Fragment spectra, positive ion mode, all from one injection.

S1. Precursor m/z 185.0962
strong (>30%): 142.078 [C11H10+•] 157.101 [C12H13+ (CO lost)] 185.096 [C13H13O+ precursor]
medium (5-30%): 86.097 117.980 129.070 [C10H9+ (C3H4O lost)] 167.085 [C13H11+ (H2O lost)] 170.073 [C12H10O+•]
weak (<5%): 56.994 61.072 93.973 149.021
Interpretation: Composition C13H13O+; not identified further. Retention 3.9 min.

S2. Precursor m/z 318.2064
strong (>30%): 70.066 [C4H8N+] 159.081 [C11H11O+ (C8H17NO2 lost)] 187.112 [C13H15O+ (C6H13NO2 lost)] 204.138 [C13H18NO+ (C6H10O2 lost)]
medium (5-30%): 69.070 [C5H9+] 95.049 [C6H7O+] 119.085 [C9H11+ (C10H17NO3 lost)] 121.065 [C8H9O+ (C11H19NO2 lost)] 131.085 [C10H11+ (C9H17NO3 lost)] 135.080 [C9H11O+ (C10H17NO2 lost)] 145.064 [C10H9O+ (C9H19NO2 lost)] 145.101 [C11H13+ (C8H15NO3 lost)] 159.117 [C12H15+ (C7H13NO3 lost)] 169.101 [C13H13+ (C6H15NO3 lost)] 185.096 [C13H13O+ (C6H15NO2 lost)] 186.128 [C13H16N+ (C6H12O3 lost)] 230.116 300.194 318.207 [C19H28NO3+ precursor]
weak (<5%): 67.055 [C5H7+] 84.081 [C5H10N+] 117.070 [C9H9+] 172.133 [C9H18NO2+ (C10H10O lost)] 224.281
Interpretation: Composition C19H28NO3+; not identified further. Retention 3.7 min.

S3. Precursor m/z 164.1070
strong (>30%): 69.070 [C5H9+ (C5H5NO lost)] 80.050 [C5H6N+ (C5H8O lost)] 108.045 [C6H6NO+ (C4H8 lost)] 146.096 [C10H12N+ (H2O lost)] 164.107 [C10H14NO+ precursor]
medium (5-30%): 68.050 [C4H6N+ (C6H8O lost)] 94.065 [C6H8N+ (C4H6O lost)] 96.045 [C5H6NO+ (C5H8 lost)] 117.966 122.060 [C7H8NO+ (C3H6 lost)] 136.112 [C9H14N+ (CO lost)] 140.983
weak (<5%): 131.073
Interpretation: Composition C10H14NO+; not identified further. Possibly formed in the source. Retention 3.9 min.

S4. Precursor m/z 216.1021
strong (>30%): 170.096 [C12H12N+ (CH2O2 lost)] 216.102 [C13H14NO2+ precursor]
medium (5-30%): 68.050 [C4H6N+ (piece *n1cccc1)] 91.055 [C7H7+ benzyl/tropylium] 103.055 [C8H7+ (C5H7NO2 lost)] 107.049 [C7H7O+ (C6H7NO lost)] 131.049 [C9H7O+ (C4H7NO lost)] 168.081 [C12H10N+ (CH4O2 lost)]
weak (<5%): 79.055 [C6H7+ (piece *c1ccccc1)] 80.050 [C5H6N+ (C8H8O2 lost)] 153.069 [C12H9+ (CH5NO2 lost)] 188.107 [C12H14NO+ (CO lost)]
Interpretation: Neutral formula C13H13NO2 ([M+H]+); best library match 3-phenyl-2-pyrrolylpropanoic acid, SMILES n1(C(Cc2ccccc2)C(=O)O)cccc1. Retention 3.9 min.

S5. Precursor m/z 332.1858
strong (>30%): 136.112 [C9H14N+ (C10H12O4 lost)] 182.118 [C10H16NO2+ (C9H10O2 lost)]
medium (5-30%): 83.880 93.070 [C7H9+] 95.086 [C7H11+] 100.027 105.070 [C8H9+] 108.081 [C7H10N+] 119.086 [C9H11+] 123.081 [C8H11O+] 151.076 [C9H11O2+ (C10H15NO2 lost)] 164.107 [C10H14NO+ (C9H12O3 lost)] 216.865 224.275 226.996 332.187 [C19H26NO4+ precursor]
weak (<5%): 50.026
Interpretation: Composition C19H26NO4+; not identified further. Retention 3.8 min.

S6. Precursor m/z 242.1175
strong (>30%): 182.096 [C13H12N+ (C2H4O2 lost)]
medium (5-30%): 165.070 [C13H9+ (C2H7NO2 lost)] 180.080 [C13H10N+ (C2H6O2 lost)] 242.117 [C15H16NO2+ precursor]
Interpretation: Composition C15H16NO2+; not identified further. Retention 3.8 min.

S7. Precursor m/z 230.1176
strong (>30%): 105.070 [C8H9+ (C6H7NO2 lost)] 184.112 [C13H14N+ (CH2O2 lost)] 212.107 [C14H14NO+ (H2O lost)]
medium (5-30%): 117.070 [C9H9+ (C5H7NO2 lost)] 172.112 [C12H14N+ (C2H2O2 lost)] 230.117 [C14H16NO2+ precursor]
weak (<5%): 182.096 [C13H12N+ (CH4O2 lost)] 202.122 [C13H16NO+ (CO lost)] 224.271
Interpretation: Ion C14H16NO2+, likely [M+H]+ of C14H15NO2; structure open. Retention 3.9 min.
Ranked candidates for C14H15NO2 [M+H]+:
0.30 Ganodine, O=Cc1ccc(CO)n1CCc1ccccc1
0.06 O=C(CO)c1cccn1CCc1ccccc1 (in silico)
0.64 not listed

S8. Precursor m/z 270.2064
strong (>30%): 81.070 [C6H9+ (C9H19NO3 lost)] 156.138 [C9H18NO+ (C6H10O2 lost)]
medium (5-30%): 69.071 [C5H9+] 83.086 [C6H11+ (C9H17NO3 lost)] 93.070 [C7H9+ (C8H19NO3 lost)] 95.086 [C7H11+ (C8H17NO3 lost)] 97.065 [C6H9O+ (C9H19NO2 lost)] 121.101 [C9H13+ (C6H15NO3 lost)] 138.128 [C9H16N+ (C6H12O3 lost)] 139.112 [C9H15O+ (C6H13NO2 lost)] 140.107 [C8H14NO+ (C7H14O2 lost)] 182.117 [C10H16NO2+ (C5H12O lost)] 252.196 [C15H26NO2+ (H2O lost)] 270.207 [C15H28NO3+ precursor]
weak (<5%): 79.055 [C6H7+ (C9H21NO3 lost)] 132.102 [C6H14NO2+ (C9H14O lost)]
Interpretation: Composition C15H28NO3+; not identified further. Retention 3.7 min.

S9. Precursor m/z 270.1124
strong (>30%): 182.096 [C13H12N+ (C3H4O3 lost)] 210.091 [C14H12NO+ (C2H4O2 lost)] 242.117 [C15H16NO2+ (CO lost)]
medium (5-30%): 165.070 [C13H9+ (C3H7NO3 lost)]
weak (<5%): 180.080
Interpretation: Ion C16H16NO3+, likely [M+H]+ of C16H15NO3; structure open. Retention 3.8 min.

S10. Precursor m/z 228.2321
strong (>30%): 228.232 [C14H30NO+ precursor]
medium (5-30%): 74.061 [C3H8NO+ (C11H22 lost)] 182.096 201.090 210.091 224.267
weak (<5%): 57.070 [C4H9+ (C10H21NO lost)] 67.055 [C5H7+ (C9H23NO lost)] 109.101 [C8H13+ (C6H17NO lost)] 169.099
Interpretation: Ion C14H30NO+, likely [M+H]+ of C14H29NO; structure open. Retention 3.8 min.
Ranked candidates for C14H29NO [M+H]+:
0.25 Tetradecanamide, CCCCCCCCCCCCCC(N)=O
0.04 2-(dodec-1-enylamino)ethanol, CCCCCCCCCCC=CNCCO
0.04 N-undecylpropanamide, CCCCCCCCCCCNC(=O)CC
0.67 not listed

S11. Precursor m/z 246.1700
strong (>30%): 86.097 [C5H12N+ (C7H12O4 lost)]
medium (5-30%): 74.060 [C3H8NO+ (C9H16O3 lost)] 102.055 [C4H8NO2+ (C8H16O2 lost)] 120.066 [C4H10NO3+ (C8H14O lost)] 132.102 [C6H14NO2+ (C6H10O2 lost)] 157.065 200.164 [C11H22NO2+ (CH2O2 lost)] 224.265
weak (<5%): 57.071 [C4H9+ (C8H15NO4 lost)] 69.071 [C5H9+ (C7H15NO4 lost)]
Interpretation: Composition C12H24NO4+; not identified further. Retention 3.6 min.

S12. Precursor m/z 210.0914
strong (>30%): 165.070 [C13H9+ (CH3NO lost)] 182.096 [C13H12N+ (CO lost)] 210.091 [C14H12NO+ precursor]
medium (5-30%): 115.054 [C9H7+ (C5H5NO lost)] 167.073 [C12H9N+•] 208.075
weak (<5%): 85.934 105.076 116.966 144.961 181.088
Interpretation: Composition C14H12NO+; not identified further. Retention 3.8 min.

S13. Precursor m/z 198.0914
strong (>30%): 105.070 [C8H9+ (C5H3NO lost)] 131.049 [C9H7O+ (C4H5N lost)] 168.081 [C12H10N+ (CH2O lost)] 170.096 [C12H12N+ (CO lost)] 198.091 [C13H12NO+ precursor]
medium (5-30%): 80.050 [C5H6N+ (C8H6O lost)] 91.055 [C7H7+ (C6H5NO lost)] 103.055 [C8H7+ (C5H5NO lost)] 120.044 [C7H6NO+ (C6H6 lost)] 142.159 153.069 [C12H9+ (CH3NO lost)] 155.073 180.081 [C13H10N+ (H2O lost)] 196.076
weak (<5%): 120.053
Interpretation: Composition C13H12NO+; not identified further. Retention 3.9 min.

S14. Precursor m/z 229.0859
strong (>30%): 201.091 [C13H13O2+ (CO lost)]
medium (5-30%): 74.061 129.070 [C10H9+ (C4H4O3 lost)] 142.077 145.101 [C11H13+ (C3O3 lost)] 155.085 [C12H11+ (C2H2O3 lost)] 157.101 [C12H13+ (C2O3 lost)] 158.072 159.081 [C11H11O+ (C3H2O2 lost)] 173.095 183.080 [C13H11O+ (CH2O2 lost)] 185.060 [C12H9O2+ (C2H4O lost)] 201.071 222.866 229.086 [C14H13O3+ precursor]
Interpretation: Composition C14H13O3+; not identified further. Retention 3.8 min.
Ranked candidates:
0.27 trioxsalen, Cc1cc2cc3c(C)cc(=O)oc3c(C)c2o1 as [M+H]+
0.08 CC12CCCC(C=O)=C1C(=O)OC2c1ccoc1 as [M+H-H2O]+
0.06 Cc1c2c(cc3c1C(=O)C(C)(O)C3)COC(=O)C2 as [M+H-H2O]+
0.04 Cc1c2c(cc3c1C(=O)C(C)(O)C3)C(=O)OCC2 as [M+H-H2O]+
0.55 not listed

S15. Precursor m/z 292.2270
strong (>30%): 161.132 [C12H17+ (C6H13NO2 lost)]
medium (5-30%): 70.066 [C4H8N+] 84.081 [C5H10N+] 105.070 [C8H9+ (C10H21NO2 lost)] 119.086 [C9H11+ (C9H19NO2 lost)] 133.101 [C10H13+ (C8H17NO2 lost)] 161.096 [C11H13O+ (C7H17NO lost)] 219.243 292.225 [C18H30NO2+ precursor]
weak (<5%): 132.102 [C6H14NO2+ (C12H16 lost)] 178.159 [C12H20N+ (C6H10O2 lost)] 198.148
Interpretation: Composition C18H30NO2+; not identified further. Retention 3.7 min.

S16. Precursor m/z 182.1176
strong (>30%): 80.050 [C5H6N+ (C5H10O2 lost)] 136.112 [C9H14N+ (CH2O2 lost)] 182.118 [C10H16NO2+ precursor]
medium (5-30%): 68.050 [C4H6N+ (C6H10O2 lost)] 69.070 [C5H9+ (C5H7NO2 lost)] 94.066 [C6H8N+ (C4H8O2 lost)] 116.966 126.055 [C6H8NO2+ (C4H8 lost)] 139.982
weak (<5%): 108.081 [C7H10N+ (C3H6O2 lost)] 164.107 [C10H14NO+ (H2O lost)]
Interpretation: Composition C10H16NO2+; not identified further. Likely class: Carboxylic acids and derivatives. Possibly formed in the source. Retention 3.9 min.

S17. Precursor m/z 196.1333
strong (>30%): 108.045 [C6H6NO+ (C5H12O lost)] 126.055 [C6H8NO2+ (C5H10 lost)] 196.133 [C11H18NO2+ precursor]
medium (5-30%): 55.935 71.086 [C5H11+ (C6H7NO2 lost)] 94.065 [C6H8N+ (C5H10O2 lost)] 110.060 [C6H8NO+ (C5H10O lost)] 122.060 [C7H8NO+ (C4H10O lost)] 124.073 138.128 [C9H16N+ (C2H2O2 lost)] 150.007 150.127 [C10H16N+ (CH2O2 lost)] 178.085 178.123 [C11H16NO+ (H2O lost)]
Interpretation: Composition C11H18NO2+; not identified further. Retention 3.7 min.

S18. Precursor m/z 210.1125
strong (>30%): 80.050 [C5H6N+ (C6H10O3 lost)] 108.045 [C6H6NO+ (C5H10O2 lost)] 136.112 [C9H14N+ (C2H2O3 lost)] 164.107 [C10H14NO+ (CH2O2 lost)] 182.117 [C10H16NO2+ (CO lost)]
medium (5-30%): 68.050 [C4H6N+ (C7H10O3 lost)] 69.071 [C5H9+ (C6H7NO3 lost)] 94.065 [C6H8N+ (C5H8O3 lost)] 96.045 [C5H6NO+ (C6H10O2 lost)] 126.055 [C6H8NO2+ (C5H8O lost)] 146.096 [C10H12N+ (CH2O2 + H2O lost)] 172.013
weak (<5%): 144.960
Interpretation: Ion C11H16NO3+, likely [M+H]+ of C11H15NO3; structure open. Retention 3.9 min.
Ranked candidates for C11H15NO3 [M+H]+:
0.24 2-(2-formylpyrrol-1-yl)-4-methylpentanoic acid, CC(C)CC(C(=O)O)n1cccc1C=O
0.15 2-(2-formylpyrrol-1-yl)-3-methylpentanoic acid, CCC(C)C(C(=O)O)n1cccc1C=O
0.05 6-(5-formyl-1H-pyrrol-2-yl)hexanoic acid, O=Cc1ccc(CCCCCC(=O)O)[nH]1
0.56 not listed

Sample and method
The study covers: Botrytis cinerea, Bacillus subtilis
Acquired on: Q Exactive HF
Run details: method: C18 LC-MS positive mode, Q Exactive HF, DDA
Project: Botrytis-Bacillus - Interaction
Tags: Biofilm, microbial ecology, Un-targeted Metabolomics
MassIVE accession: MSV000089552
